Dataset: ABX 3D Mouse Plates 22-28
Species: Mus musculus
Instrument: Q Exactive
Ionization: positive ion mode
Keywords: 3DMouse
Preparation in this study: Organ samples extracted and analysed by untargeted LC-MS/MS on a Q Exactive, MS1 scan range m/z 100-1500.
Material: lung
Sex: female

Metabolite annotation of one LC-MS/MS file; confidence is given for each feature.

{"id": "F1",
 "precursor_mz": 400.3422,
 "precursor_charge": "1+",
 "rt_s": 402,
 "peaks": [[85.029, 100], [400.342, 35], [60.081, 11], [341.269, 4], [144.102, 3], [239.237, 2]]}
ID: Composition C23H46NO4+; not identified further. Class: Fatty Acyls.
Peaks:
- m/z 400.342 C23H46NO4+ (precursor)
- m/z 341.269 C20H37O4+ (loss of C3H9N)
- m/z 85.029 C4H5O2+
- m/z 60.081 C3H10N+

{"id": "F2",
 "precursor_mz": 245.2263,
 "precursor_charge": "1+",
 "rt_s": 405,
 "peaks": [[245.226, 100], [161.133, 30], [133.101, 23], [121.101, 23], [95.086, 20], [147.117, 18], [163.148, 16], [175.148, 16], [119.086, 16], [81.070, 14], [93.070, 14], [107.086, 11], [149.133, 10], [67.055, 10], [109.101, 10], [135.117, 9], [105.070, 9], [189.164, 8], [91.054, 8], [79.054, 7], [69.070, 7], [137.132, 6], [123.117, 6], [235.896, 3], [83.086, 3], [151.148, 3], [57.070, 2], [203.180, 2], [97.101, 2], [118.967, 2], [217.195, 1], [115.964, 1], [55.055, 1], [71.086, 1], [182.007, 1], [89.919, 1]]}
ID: Composition C18H29+; not identified further.
Peaks:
- m/z 245.226 C18H29+ (precursor)
- m/z 217.195 C16H25+ (loss of C2H4)
- m/z 203.180 C15H23+ (loss of C3H6)
- m/z 189.164 C14H21+ (loss of C4H8)
- m/z 175.148 C13H19+ (loss of C5H10)
- m/z 163.148 C12H19+ (loss of C6H10)
- m/z 161.133 C12H17+ (loss of C6H12)
- m/z 151.148 C11H19+ (loss of C7H10)
- m/z 149.133 C11H17+ (loss of C7H12)
- m/z 147.117 C11H15+ (loss of C7H14)
- m/z 137.132 C10H17+
- m/z 135.117 C10H15+
- m/z 133.101 C10H13+
- m/z 123.117 C9H15+
- m/z 121.101 C9H13+
- m/z 119.086 C9H11+
- m/z 109.101 C8H13+
- m/z 107.086 C8H11+
- m/z 105.070 C8H9+
- m/z 97.101 C7H13+
- m/z 95.086 C7H11+
- m/z 93.070 C7H9+
- m/z 91.054 C7H7+
- m/z 83.086 C6H11+
- m/z 81.070 C6H9+
- m/z 79.054 C6H7+
- m/z 71.086 C5H11+
- m/z 69.070 C5H9+
- m/z 67.055 C5H7+
- m/z 57.070 C4H9+
- m/z 55.055 C4H7+

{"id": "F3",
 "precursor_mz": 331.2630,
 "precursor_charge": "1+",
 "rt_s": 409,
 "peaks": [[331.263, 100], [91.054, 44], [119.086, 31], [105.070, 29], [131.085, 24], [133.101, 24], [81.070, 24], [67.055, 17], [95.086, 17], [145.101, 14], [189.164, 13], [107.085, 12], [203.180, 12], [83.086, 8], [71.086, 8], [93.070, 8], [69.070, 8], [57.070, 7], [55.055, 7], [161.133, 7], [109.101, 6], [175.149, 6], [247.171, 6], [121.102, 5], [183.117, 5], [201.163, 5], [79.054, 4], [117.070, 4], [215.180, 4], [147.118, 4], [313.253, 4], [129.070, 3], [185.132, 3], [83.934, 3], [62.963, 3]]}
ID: Composition C22H35O2+; not identified further.
Peaks:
- m/z 331.263 C22H35O2+ (precursor)
- m/z 313.253 C22H33O+ (loss of H2O)
- m/z 215.180 C16H23+
- m/z 203.180 C15H23+
- m/z 201.163 C15H21+
- m/z 189.164 C14H21+
- m/z 185.132 C14H17+
- m/z 175.149 C13H19+
- m/z 161.133 C12H17+
- m/z 145.101 C11H13+
- m/z 133.101 C10H13+
- m/z 131.085 C10H11+
- m/z 129.070 C10H9+
- m/z 121.102 C9H13+
- m/z 119.086 C9H11+
- m/z 117.070 C9H9+
- m/z 109.101 C8H13+
- m/z 107.085 C8H11+
- m/z 105.070 C8H9+
- m/z 95.086 C7H11+
- m/z 93.070 C7H9+
- m/z 91.054 C7H7+
- m/z 83.086 C6H11+
- m/z 81.070 C6H9+
- m/z 79.054 C6H7+
- m/z 71.086 C5H11+
- m/z 69.070 C5H9+
- m/z 67.055 C5H7+
- m/z 57.070 C4H9+
- m/z 55.055 C4H7+

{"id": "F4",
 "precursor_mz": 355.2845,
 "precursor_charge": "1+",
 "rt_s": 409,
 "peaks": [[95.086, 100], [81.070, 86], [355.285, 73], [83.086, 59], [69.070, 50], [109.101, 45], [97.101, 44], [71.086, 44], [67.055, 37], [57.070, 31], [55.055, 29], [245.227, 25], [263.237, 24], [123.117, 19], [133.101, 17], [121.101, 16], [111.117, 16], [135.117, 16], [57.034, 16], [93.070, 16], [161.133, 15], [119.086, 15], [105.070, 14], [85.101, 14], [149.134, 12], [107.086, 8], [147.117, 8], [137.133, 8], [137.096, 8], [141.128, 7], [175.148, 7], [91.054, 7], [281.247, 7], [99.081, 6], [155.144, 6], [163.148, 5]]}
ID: C21H39O4+; most likely C21H38O4 as [M+H]+. No structure assigned. Class: Fatty Acyls.
Peaks:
- m/z 355.285 C21H39O4+ (precursor)
- m/z 281.247 C18H33O2+ (loss of C3H6O2)
- m/z 263.237 C18H31O+ (loss of C3H8O3)
- m/z 245.227 C18H29+
- m/z 175.148 C13H19+
- m/z 163.148 C12H19+
- m/z 161.133 C12H17+
- m/z 155.144 C10H19O+
- m/z 149.134 C11H17+
- m/z 147.117 C11H15+
- m/z 141.128 C9H17O+
- m/z 137.133 C10H17+
- m/z 137.096 C9H13O+
- m/z 135.117 C10H15+
- m/z 133.101 C10H13+
- m/z 123.117 C9H15+
- m/z 121.101 C9H13+
- m/z 119.086 C9H11+
- m/z 111.117 C8H15+
- m/z 109.101 C8H13+
- m/z 107.086 C8H11+
- m/z 105.070 C8H9+
- m/z 99.081 C6H11O+
- m/z 97.101 C7H13+
- m/z 95.086 C7H11+
- m/z 93.070 C7H9+
- m/z 91.054 C7H7+
- m/z 85.101 C6H13+
- m/z 83.086 C6H11+
- m/z 81.070 C6H9+
- m/z 71.086 C5H11+
- m/z 69.070 C5H9+
- m/z 67.055 C5H7+
- m/z 57.070 C4H9+
- m/z 57.034 C3H5O+
- m/z 55.055 C4H7+

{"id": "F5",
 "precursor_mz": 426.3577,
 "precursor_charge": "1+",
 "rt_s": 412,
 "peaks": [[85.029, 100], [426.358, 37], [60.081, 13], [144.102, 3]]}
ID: Composition C25H48NO4+; not identified further. Class: Fatty Acyls.
Peaks:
- m/z 426.358 C25H48NO4+ (precursor)
- m/z 85.029 C4H5O2+
- m/z 60.081 C3H10N+

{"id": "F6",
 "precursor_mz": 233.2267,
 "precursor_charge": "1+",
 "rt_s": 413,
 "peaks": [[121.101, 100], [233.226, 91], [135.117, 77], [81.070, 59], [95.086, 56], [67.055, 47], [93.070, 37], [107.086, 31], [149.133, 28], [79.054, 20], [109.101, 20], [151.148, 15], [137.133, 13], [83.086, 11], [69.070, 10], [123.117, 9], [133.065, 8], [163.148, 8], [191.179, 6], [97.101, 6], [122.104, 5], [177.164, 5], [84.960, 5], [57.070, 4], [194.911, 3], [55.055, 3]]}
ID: Composition C17H29+; not identified further.
Peaks:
- m/z 233.226 C17H29+ (precursor)
- m/z 191.179 C14H23+ (loss of C3H6)
- m/z 177.164 C13H21+ (loss of C4H8)
- m/z 163.148 C12H19+ (loss of C5H10)
- m/z 151.148 C11H19+ (loss of C6H10)
- m/z 149.133 C11H17+ (loss of C6H12)
- m/z 137.133 C10H17+ (loss of C7H12)
- m/z 135.117 C10H15+ (loss of C7H14)
- m/z 123.117 C9H15+
- m/z 121.101 C9H13+
- m/z 109.101 C8H13+
- m/z 107.086 C8H11+
- m/z 97.101 C7H13+
- m/z 95.086 C7H11+
- m/z 93.070 C7H9+
- m/z 83.086 C6H11+
- m/z 81.070 C6H9+
- m/z 79.054 C6H7+
- m/z 69.070 C5H9+
- m/z 67.055 C5H7+
- m/z 57.070 C4H9+
Possible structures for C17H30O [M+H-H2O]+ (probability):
- heptadeca-7,9,12-trien-6-ol, CCCCC=CCC=CC=CC(O)CCCCC, p=0.08
- C=CCCCCCC(O)C=CC=CCCCCC (in silico), p=0.04
- something else, p=0.88

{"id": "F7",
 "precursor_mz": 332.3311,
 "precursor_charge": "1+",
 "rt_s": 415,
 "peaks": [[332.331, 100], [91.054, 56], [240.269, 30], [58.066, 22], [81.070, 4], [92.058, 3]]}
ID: Composition C23H42N+; not identified further. Class: Benzene and substituted derivatives.
Peaks:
- m/z 332.331 C23H42N+ (precursor)
- m/z 240.269 C16H34N+ (loss of C7H8)
- m/z 91.054 C7H7+
- m/z 81.070 C6H9+
- m/z 58.066 C3H8N+

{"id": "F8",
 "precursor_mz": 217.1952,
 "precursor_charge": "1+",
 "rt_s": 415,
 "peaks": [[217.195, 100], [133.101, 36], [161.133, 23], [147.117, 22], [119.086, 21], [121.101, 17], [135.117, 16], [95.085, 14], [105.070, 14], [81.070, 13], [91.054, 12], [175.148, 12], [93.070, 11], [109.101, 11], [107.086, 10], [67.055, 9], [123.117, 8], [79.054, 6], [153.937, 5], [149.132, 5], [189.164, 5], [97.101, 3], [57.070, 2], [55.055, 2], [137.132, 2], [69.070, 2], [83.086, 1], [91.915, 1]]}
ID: Composition C16H25+; not identified further.
Peaks:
- m/z 217.195 C16H25+ (precursor)
- m/z 189.164 C14H21+ (loss of C2H4)
- m/z 175.148 C13H19+ (loss of C3H6)
- m/z 161.133 C12H17+ (loss of C4H8)
- m/z 149.132 C11H17+ (loss of C5H8)
- m/z 147.117 C11H15+ (loss of C5H10)
- m/z 137.132 C10H17+ (loss of C6H8)
- m/z 135.117 C10H15+ (loss of C6H10)
- m/z 133.101 C10H13+ (loss of C6H12)
- m/z 123.117 C9H15+ (loss of C7H10)
- m/z 121.101 C9H13+ (loss of C7H12)
- m/z 119.086 C9H11+ (loss of C7H14)
- m/z 109.101 C8H13+
- m/z 107.086 C8H11+
- m/z 105.070 C8H9+
- m/z 97.101 C7H13+
- m/z 95.085 C7H11+
- m/z 93.070 C7H9+
- m/z 91.054 C7H7+
- m/z 81.070 C6H9+
- m/z 79.054 C6H7+
- m/z 69.070 C5H9+
- m/z 67.055 C5H7+
- m/z 57.070 C4H9+
- m/z 55.055 C4H7+

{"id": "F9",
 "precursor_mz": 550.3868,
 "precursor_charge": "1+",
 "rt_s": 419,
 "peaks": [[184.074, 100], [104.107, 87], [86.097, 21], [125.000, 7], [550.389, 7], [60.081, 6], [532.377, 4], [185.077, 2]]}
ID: lysophosphatidylcholine; LPC 20:1; C28H56NO7P; [M+H]+.
Peaks:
- m/z 550.389 C28H57NO7P+ (precursor)
- m/z 532.377 C28H55NO6P+ (loss of H2O)
- m/z 184.074 C5H15NO4P+
- m/z 125.000 C2H6O4P+
- m/z 104.107 C5H14NO+
- m/z 86.097 C5H12N+
- m/z 60.081 C3H10N+

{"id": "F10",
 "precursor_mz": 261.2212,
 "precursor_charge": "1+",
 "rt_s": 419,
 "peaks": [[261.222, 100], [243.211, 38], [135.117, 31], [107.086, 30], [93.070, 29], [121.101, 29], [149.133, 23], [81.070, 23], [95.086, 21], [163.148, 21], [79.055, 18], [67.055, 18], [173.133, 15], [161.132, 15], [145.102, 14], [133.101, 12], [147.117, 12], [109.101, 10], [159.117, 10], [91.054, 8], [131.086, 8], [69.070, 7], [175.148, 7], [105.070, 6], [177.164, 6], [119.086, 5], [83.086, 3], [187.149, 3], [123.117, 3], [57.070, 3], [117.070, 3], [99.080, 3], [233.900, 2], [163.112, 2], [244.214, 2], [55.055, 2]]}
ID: Composition C18H29O+; not identified further.
Peaks:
- m/z 261.222 C18H29O+ (precursor)
- m/z 243.211 C18H27+ (loss of H2O)
- m/z 187.149 C14H19+ (loss of C4H10O)
- m/z 177.164 C13H21+ (loss of C5H8O)
- m/z 175.148 C13H19+ (loss of C5H10O)
- m/z 173.133 C13H17+ (loss of C5H12O)
- m/z 163.148 C12H19+ (loss of C6H10O)
- m/z 163.112 C11H15O+ (loss of C7H14)
- m/z 161.132 C12H17+
- m/z 159.117 C12H15+
- m/z 149.133 C11H17+
- m/z 147.117 C11H15+
- m/z 145.102 C11H13+
- m/z 135.117 C10H15+
- m/z 133.101 C10H13+
- m/z 131.086 C10H11+
- m/z 123.117 C9H15+
- m/z 121.101 C9H13+
- m/z 119.086 C9H11+
- m/z 117.070 C9H9+
- m/z 109.101 C8H13+
- m/z 107.086 C8H11+
- m/z 105.070 C8H9+
- m/z 99.080 C6H11O+
- m/z 95.086 C7H11+
- m/z 93.070 C7H9+
- m/z 91.054 C7H7+
- m/z 83.086 C6H11+
- m/z 81.070 C6H9+
- m/z 79.055 C6H7+
- m/z 69.070 C5H9+
- m/z 67.055 C5H7+
- m/z 57.070 C4H9+
- m/z 55.055 C4H7+

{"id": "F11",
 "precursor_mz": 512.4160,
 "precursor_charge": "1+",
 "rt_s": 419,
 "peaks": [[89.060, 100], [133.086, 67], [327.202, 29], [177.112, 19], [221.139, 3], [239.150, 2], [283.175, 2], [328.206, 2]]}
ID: C26H58NO8+; most likely C26H54O8 as [M+NH4]+. No structure assigned. Class: Organooxygen compounds.
Peaks:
- m/z 327.202 C14H31O8+
- m/z 177.112 C8H17O4+
- m/z 133.086 C6H13O3+
- m/z 89.060 C4H9O2+
Possible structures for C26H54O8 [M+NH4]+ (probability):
- Dodecylheptaglycol, CCCCCCCCCCCCOCCOCCOCCOCCOCCOCCOCCO, p=0.30
- CCCCCCCCCCC(C)OCCOCCOCCOCCOCCOCCOCCO (in silico), p=0.05
- something else, p=0.65

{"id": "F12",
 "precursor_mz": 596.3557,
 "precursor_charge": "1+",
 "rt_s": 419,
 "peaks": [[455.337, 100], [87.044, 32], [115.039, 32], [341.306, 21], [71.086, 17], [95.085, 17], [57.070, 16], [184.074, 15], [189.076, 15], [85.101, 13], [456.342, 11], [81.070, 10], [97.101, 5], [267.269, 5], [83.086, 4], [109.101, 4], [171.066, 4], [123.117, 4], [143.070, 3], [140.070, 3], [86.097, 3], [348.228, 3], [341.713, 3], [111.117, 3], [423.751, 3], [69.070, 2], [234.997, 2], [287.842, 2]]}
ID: Composition C28H55NO10P+; not identified further. Class: Glycerophospholipids.
Peaks:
- m/z 455.337 C26H47O6+
- m/z 341.306 C21H41O3+
- m/z 267.269 C18H35O+
- m/z 189.076 C8H13O5+
- m/z 184.074 C5H15NO4P+
- m/z 115.039 C5H7O3+
- m/z 109.101 C8H13+
- m/z 97.101 C7H13+
- m/z 95.085 C7H11+
- m/z 87.044 C4H7O2+
- m/z 85.101 C6H13+
- m/z 83.086 C6H11+
- m/z 81.070 C6H9+
- m/z 71.086 C5H11+
- m/z 57.070 C4H9+

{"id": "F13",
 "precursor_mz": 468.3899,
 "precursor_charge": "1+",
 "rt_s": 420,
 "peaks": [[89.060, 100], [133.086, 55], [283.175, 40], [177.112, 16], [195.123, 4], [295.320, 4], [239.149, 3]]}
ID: C24H54NO7+; most likely C24H50O7 as [M+NH4]+. No structure assigned. Class: Organooxygen compounds.
Peaks:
- m/z 283.175 C12H27O7+
- m/z 195.123 C8H19O5+
Possible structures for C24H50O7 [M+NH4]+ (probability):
- Hexaethylene glycol monododecyl ether, CCCCCCCCCCCCOCCOCCOCCOCCOCCOCCO, p=0.15
- CCCCCCCCCCC(C)OCCOCCOCCOCCOCCOCCO (in silico), p=0.05
- CCCCCCCC(CCCC)OCCOCCOCCOCCOCCOCCO, p=0.04
- something else, p=0.76

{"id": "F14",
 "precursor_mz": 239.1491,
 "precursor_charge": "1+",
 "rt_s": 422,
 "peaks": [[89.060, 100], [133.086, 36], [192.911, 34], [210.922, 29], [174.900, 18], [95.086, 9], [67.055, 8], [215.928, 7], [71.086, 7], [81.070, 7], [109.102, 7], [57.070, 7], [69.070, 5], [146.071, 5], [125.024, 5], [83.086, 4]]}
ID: Composition C10H23O6+; not identified further. Class: Organooxygen compounds. Possibly formed in the source.
Peaks:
- m/z 133.086 C6H13O3+
- m/z 109.102 C8H13+
- m/z 95.086 C7H11+
- m/z 89.060 C4H9O2+
- m/z 83.086 C6H11+
- m/z 81.070 C6H9+
- m/z 71.086 C5H11+
- m/z 69.070 C5H9+
- m/z 67.055 C5H7+
- m/z 57.070 C4H9+

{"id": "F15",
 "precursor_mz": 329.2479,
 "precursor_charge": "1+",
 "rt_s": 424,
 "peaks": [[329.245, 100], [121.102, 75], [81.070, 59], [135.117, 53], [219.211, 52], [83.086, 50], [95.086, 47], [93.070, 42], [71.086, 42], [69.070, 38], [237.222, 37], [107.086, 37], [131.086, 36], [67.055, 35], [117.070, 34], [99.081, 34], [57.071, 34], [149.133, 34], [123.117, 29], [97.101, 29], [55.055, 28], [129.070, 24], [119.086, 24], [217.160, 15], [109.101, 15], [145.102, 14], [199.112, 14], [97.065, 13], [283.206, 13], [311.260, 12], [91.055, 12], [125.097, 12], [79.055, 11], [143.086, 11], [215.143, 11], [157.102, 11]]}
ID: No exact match. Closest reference: MG 16:1 ([M+H-H2O]+ 311.2581), shifted by +17.9906 (+F -H). (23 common, 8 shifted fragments) Ion formula C19H34FO3+. Likely change: a fluorinated form. The link is tentative.
Peaks:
- m/z 329.245 C19H34FO3+ (precursor)
- m/z 237.222 C16H29O+ (loss of C3H5FO2)
- m/z 219.211 C16H27+
- m/z 157.102 C9H14FO+
- m/z 135.117 C10H15+
- m/z 129.070 C10H9+
- m/z 125.097 C8H13O+
- m/z 123.117 C9H15+
- m/z 109.101 C8H13+
- m/z 99.081 C6H11O+
- m/z 97.101 C7H13+
- m/z 97.065 C6H9O+
- m/z 95.086 C7H11+
- m/z 83.086 C6H11+
- m/z 81.070 C6H9+
- m/z 71.086 C5H11+
- m/z 69.070 C5H9+
- m/z 67.055 C5H7+
- m/z 57.071 C4H9+
- m/z 55.055 C4H7+

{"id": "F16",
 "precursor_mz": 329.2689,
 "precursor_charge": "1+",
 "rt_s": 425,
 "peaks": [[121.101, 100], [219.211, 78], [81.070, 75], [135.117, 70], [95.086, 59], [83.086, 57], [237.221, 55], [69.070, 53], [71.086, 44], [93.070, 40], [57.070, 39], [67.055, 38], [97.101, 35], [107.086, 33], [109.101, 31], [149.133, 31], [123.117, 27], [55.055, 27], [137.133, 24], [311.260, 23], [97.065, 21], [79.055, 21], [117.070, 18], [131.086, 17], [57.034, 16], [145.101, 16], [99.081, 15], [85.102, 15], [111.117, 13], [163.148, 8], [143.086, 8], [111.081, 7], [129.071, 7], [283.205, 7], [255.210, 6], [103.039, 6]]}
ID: C19H37O4+; most likely C19H36O4 as [M+H]+. No structure assigned. Class: Glycerolipids.
Peaks:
- m/z 237.221 C16H29O+ (loss of C3H8O3)
- m/z 219.211 C16H27+
- m/z 163.148 C12H19+
- m/z 149.133 C11H17+
- m/z 145.101 C11H13+
- m/z 143.086 C11H11+
- m/z 137.133 C10H17+
- m/z 135.117 C10H15+
- m/z 131.086 C10H11+
- m/z 129.071 C10H9+
- m/z 123.117 C9H15+
- m/z 121.101 C9H13+
- m/z 117.070 C9H9+
- m/z 111.117 C8H15+
- m/z 111.081 C7H11O+
- m/z 109.101 C8H13+
- m/z 107.086 C8H11+
- m/z 103.039 C4H7O3+
- m/z 99.081 C6H11O+
- m/z 97.101 C7H13+
- m/z 97.065 C6H9O+
- m/z 95.086 C7H11+
- m/z 93.070 C7H9+
- m/z 85.102 C6H13+
- m/z 83.086 C6H11+
- m/z 81.070 C6H9+
- m/z 79.055 C6H7+
- m/z 71.086 C5H11+
- m/z 69.070 C5H9+
- m/z 67.055 C5H7+
- m/z 57.070 C4H9+
- m/z 57.034 C3H5O+
- m/z 55.055 C4H7+

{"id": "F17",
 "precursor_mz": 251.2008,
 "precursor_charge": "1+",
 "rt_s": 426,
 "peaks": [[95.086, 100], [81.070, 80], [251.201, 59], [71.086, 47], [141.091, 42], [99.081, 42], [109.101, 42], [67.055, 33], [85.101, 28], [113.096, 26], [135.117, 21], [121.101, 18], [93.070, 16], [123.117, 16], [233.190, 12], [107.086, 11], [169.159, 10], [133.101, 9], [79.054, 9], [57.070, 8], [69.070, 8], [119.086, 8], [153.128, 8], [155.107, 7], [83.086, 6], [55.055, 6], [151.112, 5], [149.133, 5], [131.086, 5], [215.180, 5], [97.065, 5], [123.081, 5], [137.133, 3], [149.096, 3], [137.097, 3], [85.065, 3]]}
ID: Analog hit: FA 18:2;O | [M+H-H2O]+ | delta -28.0313 | -C2H4. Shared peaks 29, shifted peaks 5. Ion formula C16H27O2+. The formula is firmer than the structure.
Peaks:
- m/z 251.201 C16H27O2+ (precursor)
- m/z 233.190 C16H25O+ (loss of H2O)
- m/z 215.180 C16H23+ (loss of 2 H2O)
- m/z 153.128 C10H17O+ (loss of C6H10O)
- m/z 149.133 C11H17+
- m/z 149.096 C10H13O+
- m/z 137.133 C10H17+
- m/z 137.097 C9H13O+
- m/z 135.117 C10H15+
- m/z 133.101 C10H13+
- m/z 131.086 C10H11+
- m/z 123.117 C9H15+
- m/z 121.101 C9H13+
- m/z 119.086 C9H11+
- m/z 113.096 C7H13O+
- m/z 109.101 C8H13+
- m/z 107.086 C8H11+
- m/z 99.081 C6H11O+
- m/z 97.065 C6H9O+
- m/z 95.086 C7H11+
- m/z 93.070 C7H9+
- m/z 85.101 C6H13+
- m/z 85.065 C5H9O+
- m/z 83.086 C6H11+
- m/z 81.070 C6H9+
- m/z 79.054 C6H7+
- m/z 71.086 C5H11+
- m/z 69.070 C5H9+
- m/z 67.055 C5H7+
- m/z 57.070 C4H9+
- m/z 55.055 C4H7+

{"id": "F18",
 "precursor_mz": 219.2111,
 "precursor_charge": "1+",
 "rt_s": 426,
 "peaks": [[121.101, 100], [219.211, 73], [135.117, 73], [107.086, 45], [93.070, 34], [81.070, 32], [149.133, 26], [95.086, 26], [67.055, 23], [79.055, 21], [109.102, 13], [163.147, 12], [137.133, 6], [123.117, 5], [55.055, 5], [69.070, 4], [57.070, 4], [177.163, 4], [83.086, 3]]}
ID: Composition C16H27+; not identified further. Possibly formed in the source.
Peaks:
- m/z 219.211 C16H27+ (precursor)
- m/z 163.147 C12H19+ (loss of C4H8)
- m/z 149.133 C11H17+ (loss of C5H10)
- m/z 137.133 C10H17+ (loss of C6H10)
- m/z 135.117 C10H15+ (loss of C6H12)
- m/z 123.117 C9H15+ (loss of C7H12)
- m/z 121.101 C9H13+ (loss of C7H14)
- m/z 109.102 C8H13+
- m/z 107.086 C8H11+
- m/z 95.086 C7H11+
- m/z 93.070 C7H9+
- m/z 81.070 C6H9+
- m/z 79.055 C6H7+
- m/z 69.070 C5H9+
- m/z 67.055 C5H7+
- m/z 55.055 C4H7+
